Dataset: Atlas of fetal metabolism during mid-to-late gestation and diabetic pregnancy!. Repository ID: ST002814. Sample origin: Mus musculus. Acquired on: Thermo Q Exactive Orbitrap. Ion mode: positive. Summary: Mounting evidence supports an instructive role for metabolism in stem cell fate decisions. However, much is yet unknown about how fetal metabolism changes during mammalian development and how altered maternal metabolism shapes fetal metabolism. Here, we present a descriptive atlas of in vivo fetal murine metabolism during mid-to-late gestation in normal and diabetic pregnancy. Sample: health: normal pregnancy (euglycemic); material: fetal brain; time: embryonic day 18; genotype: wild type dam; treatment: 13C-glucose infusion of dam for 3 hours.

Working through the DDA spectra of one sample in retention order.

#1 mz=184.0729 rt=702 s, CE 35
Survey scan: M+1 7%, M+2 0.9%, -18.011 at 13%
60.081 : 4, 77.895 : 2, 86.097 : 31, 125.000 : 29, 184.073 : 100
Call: [M]+ of C5H15NO4P: Phosphocholine, C[N+](C)(C)CCOP(=O)([O-])O.
Possible structures for C5H14NO4P [M]+ (probability): Phosphocholine, C[N+](C)(C)CCOP(=O)([O-])O, p=96%; not listed, p=4%
Fragment ions: 60.081: C3H10N+ protonated trimethylamine; 86.097: C5H12N+ (loss of H3PO4); 125.000: C2H6O4P+ (loss of C3H9N); 184.073: C5H15NO4P+ precursor

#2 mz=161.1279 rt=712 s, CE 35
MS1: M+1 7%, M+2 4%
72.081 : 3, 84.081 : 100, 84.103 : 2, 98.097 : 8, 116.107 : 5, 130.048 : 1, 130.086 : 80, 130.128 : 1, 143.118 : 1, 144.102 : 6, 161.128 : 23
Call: Neutral formula C7H16N2O2 ([M+H]+); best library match N-Methyllysine, SMILES CNCCCCC(N)C(=O)O. Compound class: Organic acids and derivatives / Carboxylic acids and derivatives.
Fragment ions: 84.081: C5H10N+ (loss of C2H7NO2); 98.097: C6H12N+ (loss of CH5NO2); 116.107: C6H14NO+ (loss of CH3NO); 130.086: C6H12NO2+ (loss of CH5N); 143.118: C7H15N2O+ (loss of H2O); 144.102: C7H14NO2+ (loss of NH3); 161.128: C7H17N2O2+ precursor

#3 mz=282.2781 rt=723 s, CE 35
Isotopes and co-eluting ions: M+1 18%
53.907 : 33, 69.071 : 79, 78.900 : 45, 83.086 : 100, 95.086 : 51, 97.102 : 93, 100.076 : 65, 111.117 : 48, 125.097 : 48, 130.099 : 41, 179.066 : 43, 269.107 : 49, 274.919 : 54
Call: The ion is C18H36NO+.
Fragment ions: 69.071: C5H9+; 83.086: C6H11+ (loss of C12H25NO); 95.086: C7H11+ (loss of C11H25NO); 97.102: C7H13+ (loss of C11H23NO); 100.076: C5H10NO+ (loss of C13H26); 111.117: C8H15+ (loss of C10H21NO); 125.097: C8H13O+ (loss of C10H23N)

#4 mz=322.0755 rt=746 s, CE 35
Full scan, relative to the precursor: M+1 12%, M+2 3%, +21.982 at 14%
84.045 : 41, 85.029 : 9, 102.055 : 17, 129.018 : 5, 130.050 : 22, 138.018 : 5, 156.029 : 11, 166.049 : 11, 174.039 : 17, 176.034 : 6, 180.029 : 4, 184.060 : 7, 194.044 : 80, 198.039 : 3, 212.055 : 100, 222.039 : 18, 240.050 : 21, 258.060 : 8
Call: Likely formula C11H15NO10 ([M+H]+, ion C11H16NO10+). Likely class: Carboxylic acids and derivatives.
Possible structures for C11H15NO10 [M+H]+ (probability): O=C(O)CCC(NC(=O)CC(O)(CC(=O)O)C(=O)O)C(=O)O, p=30%; O=C(O)CCC(NC(=O)C(O)(CC(=O)O)CC(=O)O)C(=O)O, p=23%; NC(CCC(=O)O)C(=O)OC(CC(=O)O)(CC(=O)O)C(=O)O, p=5%; not listed, p=42%
Fragment ions: 84.045: C4H6NO+; 85.029: C4H5O2+; 102.055: C4H8NO2+; 129.018: C5H5O4+ (loss of C6H11NO6); 130.050: C5H8NO3+ (loss of C6H8O7); 138.018: C6H4NO3+ (loss of C5H12O7); 156.029: C6H6NO4+ (loss of C5H10O6); 166.049: C8H8NO3+ (loss of C3H8O7); 174.039: C6H8NO5+ (loss of C5H8O5); 176.034: C9H6NO3+ (loss of C2H10O7); 184.060: C8H10NO4+ (loss of C3H6O6); 194.044: C9H8NO4+ (loss of C2H8O6); 212.055: C9H10NO5+ (loss of C2H6O5); 222.039: C10H8NO5+ (loss of CH8O5); 240.050: C10H10NO6+ (loss of CH6O4); 258.060: C10H12NO7+ (loss of CH2O2 + H2O)

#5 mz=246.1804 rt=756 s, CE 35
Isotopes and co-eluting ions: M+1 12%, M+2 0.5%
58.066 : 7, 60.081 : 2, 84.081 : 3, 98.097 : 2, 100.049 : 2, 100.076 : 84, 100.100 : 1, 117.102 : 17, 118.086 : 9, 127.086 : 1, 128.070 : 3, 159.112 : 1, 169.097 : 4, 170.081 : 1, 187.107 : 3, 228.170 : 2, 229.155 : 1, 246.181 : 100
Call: Likely formula C11H24N3O3 ([M]+, ion C11H24N3O3+). Likely class: Carboxylic acids and derivatives.
Possible structures for C11H24N3O3 [M]+ (probability): C[N+](C)(C)CC(=O)NCCCCC(N)C(=O)O, p=22%; C[N+](C)(C)CC(=O)NC(CCCCN)C(=O)O (in silico), p=12%; not listed, p=66%
Fragment ions: 58.066: C3H8N+ (loss of C8H16N2O3); 100.076: C5H10NO+ (loss of C6H14N2O2); 117.102: C5H13N2O+ (loss of C6H11NO2); 118.086: C5H12NO2+ (loss of C6H12N2O); 169.097: C8H13N2O2+ (loss of C3H11NO); 246.181: C11H24N3O3+ precursor

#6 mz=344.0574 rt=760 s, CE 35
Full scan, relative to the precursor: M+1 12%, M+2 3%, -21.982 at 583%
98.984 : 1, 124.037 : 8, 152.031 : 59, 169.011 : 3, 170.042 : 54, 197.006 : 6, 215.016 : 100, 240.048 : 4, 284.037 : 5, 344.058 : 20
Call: Likely formula C11H15NO10 ([M+Na]+, ion C11H15NNaO10+). Likely class: Carboxylic acids and derivatives.
Possible structures for C11H15NO10 [M+Na]+ (probability): O=C(O)CCC(NC(=O)CC(O)(CC(=O)O)C(=O)O)C(=O)O, p=16%; O=C(O)CCC(NC(=O)C(O)(CC(=O)O)CC(=O)O)C(=O)O, p=5%; NC(CCC(=O)OC(CC(=O)O)(CC(=O)O)C(=O)O)C(=O)O, p=5%; NC(CCC(=O)O)C(=O)OC(CC(=O)O)(CC(=O)O)C(=O)O, p=4%; not listed, p=70%
Fragment ions: 124.037: C4H7NNaO2+; 152.031: C5H7NNaO3+ (loss of C6H8O7); 170.042: C5H9NNaO4+ (loss of C6H6O6); 197.006: C6H6NaO6+ (loss of C5H9NO4); 215.016: C6H8NaO7+ (loss of C5H7NO3); 240.048: C8H11NNaO6+ (loss of C3H4O4); 284.037: C9H11NNaO8+ (loss of C2H4O2); 344.058: C11H15NNaO10+ precursor

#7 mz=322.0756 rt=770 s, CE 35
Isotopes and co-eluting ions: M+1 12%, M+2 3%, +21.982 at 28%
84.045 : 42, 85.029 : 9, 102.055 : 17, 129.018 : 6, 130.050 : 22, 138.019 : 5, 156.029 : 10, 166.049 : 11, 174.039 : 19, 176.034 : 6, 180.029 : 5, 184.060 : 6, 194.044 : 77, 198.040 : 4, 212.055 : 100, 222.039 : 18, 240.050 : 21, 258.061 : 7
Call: Likely formula C11H15NO10 ([M+H]+, ion C11H16NO10+). Likely class: Carboxylic acids and derivatives.
Possible structures for C11H15NO10 [M+H]+ (probability): O=C(O)CCC(NC(=O)CC(O)(CC(=O)O)C(=O)O)C(=O)O, p=30%; O=C(O)CCC(NC(=O)C(O)(CC(=O)O)CC(=O)O)C(=O)O, p=23%; NC(CCC(=O)O)C(=O)OC(CC(=O)O)(CC(=O)O)C(=O)O, p=5%; not listed, p=42%
Fragment ions: 84.045: C4H6NO+; 85.029: C4H5O2+; 102.055: C4H8NO2+; 129.018: C5H5O4+ (loss of C6H11NO6); 130.050: C5H8NO3+ (loss of C6H8O7); 138.019: C6H4NO3+ (loss of C5H12O7); 156.029: C6H6NO4+ (loss of C5H10O6); 166.049: C8H8NO3+ (loss of C3H8O7); 174.039: C6H8NO5+ (loss of C5H8O5); 176.034: C9H6NO3+ (loss of C2H10O7); 180.029: C8H6NO4+ (loss of C3H10O6); 184.060: C8H10NO4+ (loss of C3H6O6); 194.044: C9H8NO4+ (loss of C2H8O6); 212.055: C9H10NO5+ (loss of C2H6O5); 222.039: C10H8NO5+ (loss of CH8O5); 240.050: C10H10NO6+ (loss of CH6O4); 258.061: C10H12NO7+ (loss of CH2O2 + H2O)

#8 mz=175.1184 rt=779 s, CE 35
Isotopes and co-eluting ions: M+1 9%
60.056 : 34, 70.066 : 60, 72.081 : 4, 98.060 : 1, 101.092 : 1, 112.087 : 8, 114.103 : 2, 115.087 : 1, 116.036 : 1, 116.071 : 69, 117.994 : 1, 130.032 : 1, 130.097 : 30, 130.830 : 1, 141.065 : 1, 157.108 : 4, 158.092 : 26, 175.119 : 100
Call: C6H14N4O2, seen as [M+H]+. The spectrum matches Arginine, N=C(N)NCCCC(N)C(=O)O (MSI level 2). Belongs to Organic acids and derivatives > Carboxylic acids and derivatives.
Fragment ions: 70.066: C4H8N+ (loss of C2H7N3O2); 72.081: C4H10N+ (loss of C2H5N3O2); 98.060: C5H8NO+ (loss of CH7N3O); 112.087: C5H10N3+ (loss of CH5NO2); 114.103: C5H12N3+ (loss of CH3NO2); 115.087: C5H11N2O+ (loss of CH4N2O); 116.071: C5H10NO2+ (*CCCC(N)C(=O)O); 130.097: C5H12N3O+ (loss of CH3NO); 157.108: C6H13N4O+ (loss of H2O); 158.092: C6H12N3O2+ (loss of NH3); 175.119: C6H15N4O2+ precursor

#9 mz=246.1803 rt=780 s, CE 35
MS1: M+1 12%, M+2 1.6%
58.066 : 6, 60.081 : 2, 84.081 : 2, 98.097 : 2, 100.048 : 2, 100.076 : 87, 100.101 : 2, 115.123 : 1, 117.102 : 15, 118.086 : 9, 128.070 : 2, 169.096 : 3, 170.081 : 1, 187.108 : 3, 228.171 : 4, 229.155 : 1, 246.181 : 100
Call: Likely formula C11H24N3O3 ([M]+, ion C11H24N3O3+). Likely class: Carboxylic acids and derivatives.
Possible structures for C11H24N3O3 [M]+ (probability): C[N+](C)(C)CC(=O)NCCCCC(N)C(=O)O, p=22%; C[N+](C)(C)CC(=O)NC(CCCCN)C(=O)O (in silico), p=12%; not listed, p=66%
Fragment ions: 58.066: C3H8N+ (loss of C8H16N2O3); 100.076: C5H10NO+ (loss of C6H14N2O2); 117.102: C5H13N2O+ (loss of C6H11NO2); 118.086: C5H12NO2+ (loss of C6H12N2O); 228.171: C11H22N3O2+ (loss of H2O); 246.181: C11H24N3O3+ precursor

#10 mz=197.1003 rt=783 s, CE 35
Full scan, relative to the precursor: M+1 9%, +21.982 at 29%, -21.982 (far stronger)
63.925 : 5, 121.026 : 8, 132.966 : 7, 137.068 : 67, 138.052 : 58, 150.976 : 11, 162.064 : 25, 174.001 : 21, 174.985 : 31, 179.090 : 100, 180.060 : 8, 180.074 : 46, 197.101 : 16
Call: Level 2: Arginine | C6H14N4O2 | [M+Na]+ | N=C(N)NCCCC(N)C(=O)O. Compound class: Organic acids and derivatives > Carboxylic acids and derivatives.
Fragment ions: 137.068: C5H10N2NaO+ (loss of CH4N2O); 138.052: C5H9NNaO2+ (loss of CH5N3); 179.090: C6H12N4NaO+ (loss of H2O); 180.074: C6H11N3NaO2+ (loss of NH3); 197.101: C6H14N4NaO2+ precursor

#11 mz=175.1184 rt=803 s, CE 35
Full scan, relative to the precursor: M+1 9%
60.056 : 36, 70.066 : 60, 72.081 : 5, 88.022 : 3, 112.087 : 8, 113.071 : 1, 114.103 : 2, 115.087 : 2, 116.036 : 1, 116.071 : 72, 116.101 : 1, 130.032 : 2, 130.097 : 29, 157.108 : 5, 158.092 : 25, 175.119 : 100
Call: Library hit: Arginine; C6H14N4O2; [M+H]+; N=C(N)NCCCC(N)C(=O)O. Compound class: Organic acids and derivatives / Carboxylic acids and derivatives.
Fragment ions: 70.066: C4H8N+ (loss of C2H7N3O2); 72.081: C4H10N+ (loss of C2H5N3O2); 112.087: C5H10N3+ (loss of CH5NO2); 113.071: C5H9N2O+ (loss of CH6N2O); 114.103: C5H12N3+ (loss of CH3NO2); 115.087: C5H11N2O+ (loss of CH4N2O); 116.071: C5H10NO2+ (*CCCC(N)C(=O)O); 130.097: C5H12N3O+ (loss of CH3NO); 157.108: C6H13N4O+ (loss of H2O); 158.092: C6H12N3O2+ (loss of NH3); 175.119: C6H15N4O2+ precursor

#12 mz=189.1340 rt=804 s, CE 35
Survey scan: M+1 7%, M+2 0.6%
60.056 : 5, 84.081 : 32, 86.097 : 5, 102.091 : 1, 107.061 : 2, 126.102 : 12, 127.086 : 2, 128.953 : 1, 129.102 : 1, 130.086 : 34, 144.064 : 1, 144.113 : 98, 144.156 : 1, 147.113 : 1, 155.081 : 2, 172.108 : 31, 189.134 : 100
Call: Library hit: Homoarginine; C7H16N4O2; [M+H]+; N=C(N)NCCCCC(N)C(=O)O. Isomers are not excluded. Class: Organic acids and derivatives / Carboxylic acids and derivatives.
Fragment ions: 84.081: C5H10N+ (loss of C2H7N3O2); 86.097: C5H12N+ (loss of C2H5N3O2); 102.091: C5H12NO+ (loss of C2H5N3O); 126.102: C6H12N3+ (loss of CH5NO2); 127.086: C6H11N2O+ (loss of CH6N2O); 129.102: C6H13N2O+ (loss of CH4N2O); 130.086: C6H12NO2+ (*CCCCC(N)C(=O)O); 144.113: C6H14N3O+ (loss of CH3NO); 147.113: C6H15N2O2+ (loss of CH2N2); 172.108: C7H14N3O2+ (loss of NH3); 189.134: C7H17N4O2+ precursor

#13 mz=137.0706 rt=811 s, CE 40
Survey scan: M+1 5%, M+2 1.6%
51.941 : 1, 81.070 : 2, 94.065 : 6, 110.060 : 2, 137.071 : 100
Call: The ion is C7H9N2O+.
Fragment ions: 81.070: C6H9+ (loss of CN2O); 94.065: C6H8N+ (loss of HNCO); 110.060: C6H8NO+ (loss of HCN); 137.071: C7H9N2O+ precursor

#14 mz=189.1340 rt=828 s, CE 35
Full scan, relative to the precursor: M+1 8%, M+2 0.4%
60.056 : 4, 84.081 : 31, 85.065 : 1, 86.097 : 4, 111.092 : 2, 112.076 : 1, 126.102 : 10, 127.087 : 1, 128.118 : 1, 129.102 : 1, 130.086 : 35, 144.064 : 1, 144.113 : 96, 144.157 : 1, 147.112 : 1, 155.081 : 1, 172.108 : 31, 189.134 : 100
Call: C7H16N4O2, seen as [M+H]+. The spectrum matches Homoarginine, C(N)(CCCCNC(=N)N)C(=O)O (MSI level 2). (Carboxylic acids and derivatives).
Fragment ions: 84.081: C5H10N+ (loss of C2H7N3O2); 85.065: C5H9O+ (loss of C2H8N4O); 86.097: C5H12N+ (loss of C2H5N3O2); 111.092: C6H11N2+ (loss of CH6N2O2); 112.076: C6H10NO+ (loss of CH7N3O); 126.102: C6H12N3+ (loss of CH5NO2); 127.087: C6H11N2O+ (loss of CH6N2O); 128.118: C6H14N3+ (loss of CH3NO2); 129.102: C6H13N2O+ (loss of CH4N2O); 130.086: C6H12NO2+ (*CCCCC(N)C(=O)O); 144.113: C6H14N3O+ (loss of CH3NO); 147.112: C6H15N2O2+ (loss of CH2N2); 172.108: C7H14N3O2+ (loss of NH3); 189.134: C7H17N4O2+ precursor

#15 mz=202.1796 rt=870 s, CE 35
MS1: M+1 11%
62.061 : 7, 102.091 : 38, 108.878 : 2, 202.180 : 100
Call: The ion is C11H24NO2+.
Possible structures for C11H23NO2 [M+H]+ (probability): 4-Hydroxy-1-(2-hydroxyethyl)-2,2,6,6-tetramethylpiperidine, CC1(C)CC(O)CC(C)(C)N1CCO, p=23%; not listed, p=77%
Fragment ions: 62.061: C2H8NO+ (loss of C9H16O); 102.091: C5H12NO+ (loss of C6H12O); 202.180: C11H24NO2+ precursor

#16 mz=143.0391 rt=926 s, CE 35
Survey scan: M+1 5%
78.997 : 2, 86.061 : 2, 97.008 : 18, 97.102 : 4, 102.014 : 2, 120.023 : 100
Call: No confident match or formula.

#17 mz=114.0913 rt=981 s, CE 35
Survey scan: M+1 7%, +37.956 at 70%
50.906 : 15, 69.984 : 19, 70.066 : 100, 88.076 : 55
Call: The ion is C6H12NO+.
Possible structures for C6H11NO [M+H]+ (probability): 2,4,5-trimethyl-2,5-dihydro-1,3-oxazole, CC1=NC(C)OC1C, p=31%; not listed, p=69%
Fragment ions: 70.066: C4H8N+ (loss of C2H4O); 88.076: C4H10NO+ (loss of C2H2)

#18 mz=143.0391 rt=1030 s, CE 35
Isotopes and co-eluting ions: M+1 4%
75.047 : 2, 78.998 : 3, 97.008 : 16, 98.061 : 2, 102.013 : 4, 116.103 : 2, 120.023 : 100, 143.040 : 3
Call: No confident match or formula.

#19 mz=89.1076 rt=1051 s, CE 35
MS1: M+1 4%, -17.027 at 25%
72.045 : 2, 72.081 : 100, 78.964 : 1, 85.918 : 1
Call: The ion is C4H13N2+. Likely class: Organonitrogen compounds.
Possible structures for C4H12N2 [M+H]+ (probability): Putrescine, NCCCCN, p=7%; 1,1-Dimethylethylenediamine, CN(C)CCN, p=4%; N'-methylpropane-1,3-diamine, CNCCCN, p=3%; not listed, p=86%
Fragment ions: 72.081: C4H10N+ (loss of NH3)

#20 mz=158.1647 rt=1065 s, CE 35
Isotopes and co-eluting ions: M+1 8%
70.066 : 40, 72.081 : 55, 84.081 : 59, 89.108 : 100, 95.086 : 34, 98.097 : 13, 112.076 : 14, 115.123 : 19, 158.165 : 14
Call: Likely formula C8H19N3 ([M+H]+, ion C8H20N3+). Likely class: Organonitrogen compounds.
Possible structures for C8H19N3 [M+H]+ (probability): NCC=CCNCCCCN (in silico), p=15%; CNCCCNCC=CCN (in silico), p=3%; not listed, p=82%
Fragment ions: 70.066: C4H8N+ (loss of C4H12N2); 72.081: C4H10N+ (loss of C4H10N2); 84.081: C5H10N+ (loss of C3H10N2); 89.108: C4H13N2+ (loss of C4H7N); 98.097: C6H12N+ (loss of C2H8N2); 115.123: C6H15N2+ (loss of C2H5N); 158.165: C8H20N3+ precursor

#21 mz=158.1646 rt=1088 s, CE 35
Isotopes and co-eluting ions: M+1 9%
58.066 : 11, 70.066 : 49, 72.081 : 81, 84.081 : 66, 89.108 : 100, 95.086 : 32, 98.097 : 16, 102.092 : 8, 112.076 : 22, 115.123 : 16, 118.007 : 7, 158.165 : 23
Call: Likely formula C8H19N3 ([M+H]+, ion C8H20N3+). Likely class: Organonitrogen compounds.
Possible structures for C8H19N3 [M+H]+ (probability): NCC=CCNCCCCN (in silico), p=15%; CNCCCNCC=CCN (in silico), p=3%; not listed, p=82%
Fragment ions: 58.066: C3H8N+ (loss of C5H12N2); 70.066: C4H8N+ (loss of C4H12N2); 72.081: C4H10N+ (loss of C4H10N2); 84.081: C5H10N+ (loss of C3H10N2); 89.108: C4H13N2+ (loss of C4H7N); 98.097: C6H12N+ (loss of C2H8N2); 115.123: C6H15N2+ (loss of C2H5N); 158.165: C8H20N3+ precursor

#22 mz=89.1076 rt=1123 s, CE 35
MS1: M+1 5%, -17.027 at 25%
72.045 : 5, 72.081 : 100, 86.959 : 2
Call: The ion is C4H13N2+. Likely class: Organonitrogen compounds.
Possible structures for C4H12N2 [M+H]+ (probability): Putrescine, NCCCCN, p=14%; 1,1-Dimethylethylenediamine, CN(C)CCN, p=4%; N'-methylpropane-1,3-diamine, CNCCCN, p=3%; N-Ethylethylenediamine, CCNCCN, p=3%; not listed, p=76%
Fragment ions: 72.081: C4H10N+ (loss of NH3)

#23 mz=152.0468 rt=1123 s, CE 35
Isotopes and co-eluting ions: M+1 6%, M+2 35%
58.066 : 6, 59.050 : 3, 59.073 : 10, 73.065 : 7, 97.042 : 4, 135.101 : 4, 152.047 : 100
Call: The ion is C6H11KNO+. This ion alone may not settle the call.
Fragment ions: 58.066: C3H8N+ (loss of C3H3KO); 59.050: C3H7O+ (loss of C3H4KN); 73.065: C4H9O+ (loss of C2H2KN); 97.042: C4H10K+ (loss of C2HNO); 152.047: C6H11KNO+ precursor

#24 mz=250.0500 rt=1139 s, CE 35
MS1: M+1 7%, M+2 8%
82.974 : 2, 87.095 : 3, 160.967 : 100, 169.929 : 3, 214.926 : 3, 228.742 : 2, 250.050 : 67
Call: The ion is C7H17KNO4S+. This ion alone may not settle the call.
Fragment ions: 160.967: C3H6KO3S+ (loss of C4H11NO); 250.050: C7H17KNO4S+ precursor

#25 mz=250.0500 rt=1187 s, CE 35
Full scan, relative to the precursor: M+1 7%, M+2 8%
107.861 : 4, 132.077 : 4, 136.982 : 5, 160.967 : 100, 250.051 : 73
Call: The ion is C7H17KNO4S+. This ion alone may not settle the call.
Fragment ions: 136.982: C5H6KS+ (loss of C2H11NO4); 160.967: C3H6KO3S+ (loss of C4H11NO); 250.051: C7H17KNO4S+ precursor

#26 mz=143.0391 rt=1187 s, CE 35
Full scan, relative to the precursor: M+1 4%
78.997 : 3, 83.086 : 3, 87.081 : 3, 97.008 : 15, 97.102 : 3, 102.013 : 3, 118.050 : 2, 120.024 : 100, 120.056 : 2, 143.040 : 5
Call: No annotation.

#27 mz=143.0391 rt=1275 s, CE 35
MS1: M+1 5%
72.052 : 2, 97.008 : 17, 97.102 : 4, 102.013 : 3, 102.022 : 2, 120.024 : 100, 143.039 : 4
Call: Unassigned.

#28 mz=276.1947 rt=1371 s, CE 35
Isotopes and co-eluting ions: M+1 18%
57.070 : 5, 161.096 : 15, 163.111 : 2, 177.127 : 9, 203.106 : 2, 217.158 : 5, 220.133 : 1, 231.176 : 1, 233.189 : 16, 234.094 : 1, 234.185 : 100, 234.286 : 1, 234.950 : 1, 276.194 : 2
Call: The ion is C17H26NO2+.
Possible structures for C17H25NO2 [M+H]+ (probability): CC(C)(C)c1cc(C2CC(=O)N2)cc(C(C)(C)C)c1O (in silico), p=10%; 3-(3,5-ditert-butyl-2-hydroxyphenyl)prop-2-enamide, CC(C)(C)c1cc(C=CC(N)=O)c(O)c(C(C)(C)C)c1, p=3%; not listed, p=87%
Fragment ions: 57.070: C4H9+; 161.096: C11H13O+ (loss of C6H13NO); 177.127: C12H17O+ (loss of C5H9NO); 217.158: C15H21O+ (loss of C2H5NO); 233.189: C16H25O+ (loss of HNCO); 234.185: C15H24NO+ (loss of C2H2O); 276.194: C17H26NO2+ precursor

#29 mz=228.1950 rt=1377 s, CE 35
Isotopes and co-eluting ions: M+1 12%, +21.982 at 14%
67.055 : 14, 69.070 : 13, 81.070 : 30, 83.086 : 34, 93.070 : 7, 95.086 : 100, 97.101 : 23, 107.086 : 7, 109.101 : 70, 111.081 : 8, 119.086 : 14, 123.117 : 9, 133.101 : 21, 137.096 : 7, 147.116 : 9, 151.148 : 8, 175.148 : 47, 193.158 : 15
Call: The ion is C13H26NO2+. Likely class: Fatty Acyls.
Fragment ions: 67.055: C5H7+ (loss of C8H19NO2); 69.070: C5H9+ (loss of C8H17NO2); 81.070: C6H9+ (loss of C7H17NO2); 83.086: C6H11+ (loss of C7H15NO2); 93.070: C7H9+ (loss of C6H17NO2); 95.086: C7H11+ (loss of C6H15NO2); 97.101: C7H13+ (loss of C6H13NO2); 107.086: C8H11+ (loss of C5H15NO2); 109.101: C8H13+ (loss of C5H13NO2); 111.081: C7H11O+ (loss of C6H15NO); 119.086: C9H11+ (loss of C4H15NO2); 123.117: C9H15+ (loss of C4H11NO2); 133.101: C10H13+ (loss of C3H13NO2); 147.116: C11H15+ (loss of C2H11NO2); 151.148: C11H19+ (loss of C2H7NO2); 175.148: C13H19+ (loss of 2 H2O + NH3); 193.158: C13H21O+ (loss of H2O + NH3)
